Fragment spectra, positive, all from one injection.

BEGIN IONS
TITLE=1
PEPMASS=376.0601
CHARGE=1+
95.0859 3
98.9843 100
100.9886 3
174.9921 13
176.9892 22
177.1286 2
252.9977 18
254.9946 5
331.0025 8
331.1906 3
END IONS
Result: Not annotated. Observed at 9.4 min.

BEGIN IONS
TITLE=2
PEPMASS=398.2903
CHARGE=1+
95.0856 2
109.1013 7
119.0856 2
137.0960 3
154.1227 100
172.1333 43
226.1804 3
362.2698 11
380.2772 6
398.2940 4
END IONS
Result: Likely formula C22H39NO5 ([M+H]+, ion C22H40NO5+). Confidence 0.99. Observed at 9.5 min.
Peak assignments: m/z 109.1013 C8H13+; m/z 154.1227 C9H16NO+; m/z 172.1333 C9H18NO2+; m/z 362.2698 C22H36NO3+ (2 H2O lost); m/z 398.2940 precursor
Chance of each structure for C22H39NO5 [M+H]+: O=C(O)CCCCCCCCCCCC(=O)NCC1(CC(=O)O)CCCCC1 (in silico), p=0.10; other, p=0.90

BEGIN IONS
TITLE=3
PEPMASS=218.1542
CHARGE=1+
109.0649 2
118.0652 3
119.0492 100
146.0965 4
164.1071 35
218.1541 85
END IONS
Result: Likely formula C14H19NO ([M+H]+, ion C14H20NO+). Class: Benzene and substituted derivatives. Confidence 0.98. Observed at 9.5 min.
Peak assignments: m/z 119.0492 C8H7O+ (C6H13N lost); m/z 164.1071 C10H14NO+ (C4H6 lost); m/z 218.1541 precursor

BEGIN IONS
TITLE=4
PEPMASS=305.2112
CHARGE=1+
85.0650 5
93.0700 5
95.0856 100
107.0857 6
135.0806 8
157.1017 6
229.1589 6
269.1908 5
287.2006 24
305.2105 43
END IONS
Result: Level 3: related to the [M+H]+ ion of Isopetasol, CC(C)=C1CC2(C)C(=CC1=O)CCC(O)C2C, with +C4H6O (+70.0419 Da). Ion C19H29O3+, neutral C19H28O3. Treat the relationship as a lead only. Observed at 9.5 min.
Peak assignments: m/z 93.0700 C7H9+; m/z 95.0856 C7H11+; m/z 107.0857 C8H11+; m/z 135.0806 C9H11O+; m/z 157.1017 C12H13+; m/z 229.1589 C16H21O+ (C3H8O2 lost); m/z 269.1908 C19H25O+ (2 H2O lost); m/z 287.2006 C19H27O2+ (H2O lost); m/z 305.2105 precursor

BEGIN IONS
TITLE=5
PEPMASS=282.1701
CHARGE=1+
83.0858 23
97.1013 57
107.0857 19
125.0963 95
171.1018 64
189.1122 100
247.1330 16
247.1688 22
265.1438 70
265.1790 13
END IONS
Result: The ion is C15H24NO4+. Confidence 1.00. Observed at 9.5 min.
Peak assignments: m/z 83.0858 C6H11+; m/z 97.1013 C7H13+; m/z 107.0857 C8H11+; m/z 125.0963 C8H13O+; m/z 171.1018 C9H15O3+; m/z 189.1122 C9H17O4+ (C6H7N lost); m/z 247.1330 C15H19O3+ (H2O + NH3 lost); m/z 265.1438 C15H21O4+ (NH3 lost)

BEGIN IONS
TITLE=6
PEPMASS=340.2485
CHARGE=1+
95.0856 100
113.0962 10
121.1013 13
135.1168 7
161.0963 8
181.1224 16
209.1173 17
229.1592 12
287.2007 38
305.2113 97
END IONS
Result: The ion is C19H34NO4+. Confidence 1.00. Observed at 9.5 min.
Peak assignments: m/z 95.0856 C7H11+; m/z 113.0962 C7H13O+; m/z 121.1013 C9H13+; m/z 135.1168 C10H15+; m/z 161.0963 C11H13O+; m/z 181.1224 C11H17O2+; m/z 209.1173 C12H17O3+; m/z 229.1592 C16H21O+; m/z 287.2007 C19H27O2+ (2 H2O + NH3 lost); m/z 305.2113 C19H29O3+ (H2O + NH3 lost)

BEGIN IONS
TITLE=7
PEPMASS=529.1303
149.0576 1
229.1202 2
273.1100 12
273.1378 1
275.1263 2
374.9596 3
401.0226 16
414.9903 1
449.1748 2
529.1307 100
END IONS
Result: No annotation. Observed at 9.6 min.

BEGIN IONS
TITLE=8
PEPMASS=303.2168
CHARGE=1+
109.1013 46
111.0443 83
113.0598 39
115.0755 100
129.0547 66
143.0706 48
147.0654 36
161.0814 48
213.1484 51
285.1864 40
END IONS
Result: Likely formula C16H30O5 ([M+H]+, ion C16H31O5+). Confidence 0.98. Observed at 9.6 min.
Peak assignments: m/z 109.1013 C8H13+; m/z 111.0443 C6H7O2+; m/z 113.0598 C6H9O2+; m/z 115.0755 C6H11O2+; m/z 129.0547 C6H9O3+; m/z 143.0706 C7H11O3+; m/z 147.0654 C6H11O4+; m/z 161.0814 C7H13O4+; m/z 213.1484 C12H21O3+ (C4H10O2 lost)

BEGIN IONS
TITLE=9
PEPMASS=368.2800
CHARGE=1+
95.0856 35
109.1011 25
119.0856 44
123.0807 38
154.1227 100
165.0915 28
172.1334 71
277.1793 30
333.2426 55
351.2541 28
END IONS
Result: The ion is C21H38NO4+. Confidence 1.00. Observed at 9.6 min.
Peak assignments: m/z 95.0856 C7H11+; m/z 109.1011 C8H13+; m/z 119.0856 C9H11+; m/z 123.0807 C8H11O+; m/z 154.1227 C9H16NO+; m/z 165.0915 C10H13O2+; m/z 172.1334 C9H18NO2+; m/z 333.2426 C21H33O3+ (H2O + NH3 lost); m/z 351.2541 C21H35O4+ (NH3 lost)

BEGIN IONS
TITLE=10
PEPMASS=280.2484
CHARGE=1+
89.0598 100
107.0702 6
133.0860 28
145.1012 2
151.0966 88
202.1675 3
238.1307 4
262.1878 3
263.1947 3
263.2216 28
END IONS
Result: Likely formula C14H30O4 ([M+NH4]+, ion C14H34NO4+). Confidence 0.97. Observed at 9.6 min.
Peak assignments: m/z 107.0702 C4H11O3+; m/z 151.0966 C6H15O4+; m/z 263.2216 C14H31O4+ (NH3 lost)
Chance of each structure for C14H30O4 [M+NH4]+: 2-[2-(2-octoxyethoxy)ethoxy]ethanol, CCCCCCCCOCCOCCOCCO, p=0.43; other, p=0.57

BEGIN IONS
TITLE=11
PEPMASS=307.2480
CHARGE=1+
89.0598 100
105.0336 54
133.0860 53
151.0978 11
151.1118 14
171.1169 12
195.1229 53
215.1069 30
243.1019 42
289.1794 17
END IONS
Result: Likely formula C16H34O5 ([M+H]+, ion C16H35O5+). Confidence 0.99. Observed at 9.6 min.
Peak assignments: m/z 89.0598 C4H9O2+; m/z 133.0860 C6H13O3+; m/z 151.1118 C10H15O+; m/z 195.1229 C8H19O5+
Chance of each structure for C16H34O5 [M+H]+: CCCCCCCCOCCOCCOCCOCCO, p=0.21; other, p=0.79

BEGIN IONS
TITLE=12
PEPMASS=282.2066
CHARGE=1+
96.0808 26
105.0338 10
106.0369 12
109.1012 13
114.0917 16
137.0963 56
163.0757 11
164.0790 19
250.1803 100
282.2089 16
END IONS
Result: The ion is C16H28NO3+. Confidence 0.99. Observed at 9.7 min.
Peak assignments: m/z 96.0808 C6H10N+; m/z 105.0338 C7H5O+; m/z 109.1012 C8H13+; m/z 114.0917 C6H12NO+; m/z 137.0963 C9H13O+; m/z 250.1803 C15H24NO2+ (CH4O lost); m/z 282.2089 precursor

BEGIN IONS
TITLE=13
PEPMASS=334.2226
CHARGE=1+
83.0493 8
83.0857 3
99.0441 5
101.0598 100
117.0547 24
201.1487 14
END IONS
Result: The ion is C16H32NO6+. Confidence 0.95. Observed at 9.7 min.
Peak assignments: m/z 83.0493 C5H7O+; m/z 99.0441 C5H7O2+; m/z 101.0598 C5H9O2+; m/z 117.0547 C5H9O3+; m/z 201.1487 C11H21O3+

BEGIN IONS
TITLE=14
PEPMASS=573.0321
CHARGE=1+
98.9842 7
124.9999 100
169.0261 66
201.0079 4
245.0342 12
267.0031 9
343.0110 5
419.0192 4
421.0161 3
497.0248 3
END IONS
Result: Not annotated. Observed at 9.7 min.

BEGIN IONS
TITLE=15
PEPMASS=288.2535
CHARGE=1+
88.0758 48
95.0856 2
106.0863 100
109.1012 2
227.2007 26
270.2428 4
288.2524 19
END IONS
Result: [M+H]+ of C16H33NO3: Lauryl diethanolamide, CCCCCCCCCCCC(=O)N(CCO)CCO, or an isomer much like it. Confidence 0.99. Observed at 9.8 min.
Peak assignments: m/z 88.0758 C4H10NO+; m/z 106.0863 C4H12NO2+; m/z 227.2007 C14H27O2+ (C2H7NO lost); m/z 288.2524 precursor

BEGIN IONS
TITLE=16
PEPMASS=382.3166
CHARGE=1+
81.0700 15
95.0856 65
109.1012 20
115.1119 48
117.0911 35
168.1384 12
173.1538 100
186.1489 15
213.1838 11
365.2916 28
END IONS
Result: Likely formula C19H40O6 ([M+NH4]+, ion C19H44NO6+). Confidence 0.94. Observed at 9.8 min.
Peak assignments: m/z 81.0700 C6H9+; m/z 95.0856 C7H11+; m/z 109.1012 C8H13+; m/z 115.1119 C7H15O+; m/z 117.0911 C6H13O2+; m/z 168.1384 C10H18NO+; m/z 173.1538 C10H21O2+; m/z 186.1489 C10H20NO2+; m/z 365.2916 C19H41O6+ (NH3 lost)
Chance of each structure for C19H40O6 [M+NH4]+: 5,8,11,14-tetramethyl-4,7,10,13,16-pentaoxaicosan-2-ol, CCCCOCC(C)OCC(C)OCC(C)OCC(C)OCC(C)O, p=0.07; CCCCOC(C)COC(C)COC(C)COC(C)COC(C)CO, p=0.04; other, p=0.89

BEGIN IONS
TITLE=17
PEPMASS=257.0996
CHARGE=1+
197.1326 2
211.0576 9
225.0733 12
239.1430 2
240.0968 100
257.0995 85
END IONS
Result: Likely formula C16H16OS ([M+H]+, ion C16H17OS+). Confidence 0.90. Observed at 9.8 min.
Peak assignments: m/z 211.0576 C14H11S+ (C2H6O lost); m/z 225.0733 C15H13S+ (CH4O lost); m/z 240.0968 C16H16S+•; m/z 257.0995 precursor
Chance of each structure for C16H16OS [M+H]+: 3-ethyl-8-methyl-6H-benzo[c]thiochromene 5-oxide, CCc1ccc2c(c1)S(=O)Cc1cc(C)ccc1-2, p=0.04; 2,9,9-trimethylthioxanthene 10-oxide, Cc1ccc2c(c1)C(C)(C)c1ccccc1S2=O, p=0.03; CCc1ccc2c(c1)S(=O)c1cc(CC)ccc1-2 (in silico), p=0.03; other, p=0.90

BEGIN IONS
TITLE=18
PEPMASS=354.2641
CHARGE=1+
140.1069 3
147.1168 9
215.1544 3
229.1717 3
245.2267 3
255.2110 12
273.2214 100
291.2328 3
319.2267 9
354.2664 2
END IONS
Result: Likely formula C20H32O4 ([M+NH4]+, ion C20H36NO4+). Confidence 0.97. Observed at 9.9 min.
Peak assignments: m/z 147.1168 C11H15+; m/z 255.2110 C19H27+ (CH9NO4 lost); m/z 273.2214 C19H29O+ (CH7NO3 lost); m/z 319.2267 C20H31O3+ (H2O + NH3 lost); m/z 354.2664 precursor

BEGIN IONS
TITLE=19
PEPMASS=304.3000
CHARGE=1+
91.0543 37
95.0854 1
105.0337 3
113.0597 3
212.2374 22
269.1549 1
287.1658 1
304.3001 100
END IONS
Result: [M]+ of C21H38N: Benzododecinium, CCCCCCCCCCCC[N+](C)(C)Cc1ccccc1, or an isomer much like it. Confidence 0.97. Observed at 9.9 min.
Peak assignments: m/z 91.0543 C7H7+; m/z 212.2374 C14H30N+ (C7H8 lost); m/z 304.3001 precursor
Chance of each structure for C21H38N [M]+: Benzododecinium, CCCCCCCCCCCC[N+](C)(C)Cc1ccccc1, p=0.97; other, p=0.03

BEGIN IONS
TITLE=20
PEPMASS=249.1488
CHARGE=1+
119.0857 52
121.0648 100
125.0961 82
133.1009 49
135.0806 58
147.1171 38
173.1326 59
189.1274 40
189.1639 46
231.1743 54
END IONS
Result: The ion is C15H21O3+. Confidence 1.00. Observed at 9.9 min.
Peak assignments: m/z 119.0857 C9H11+; m/z 121.0648 C8H9O+; m/z 125.0961 C8H13O+; m/z 133.1009 C10H13+; m/z 135.0806 C9H11O+; m/z 147.1171 C11H15+; m/z 173.1326 C13H17+ (C2H4O3 lost); m/z 189.1274 C13H17O+ (C2H4O2 lost)

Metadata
Source given for the study: environmental samples
Instrument: Q Exactive
Setting: coral reef
Material: reef water dissolved organic matter
Title: Moorea2021 Diel PearlJam Recharge
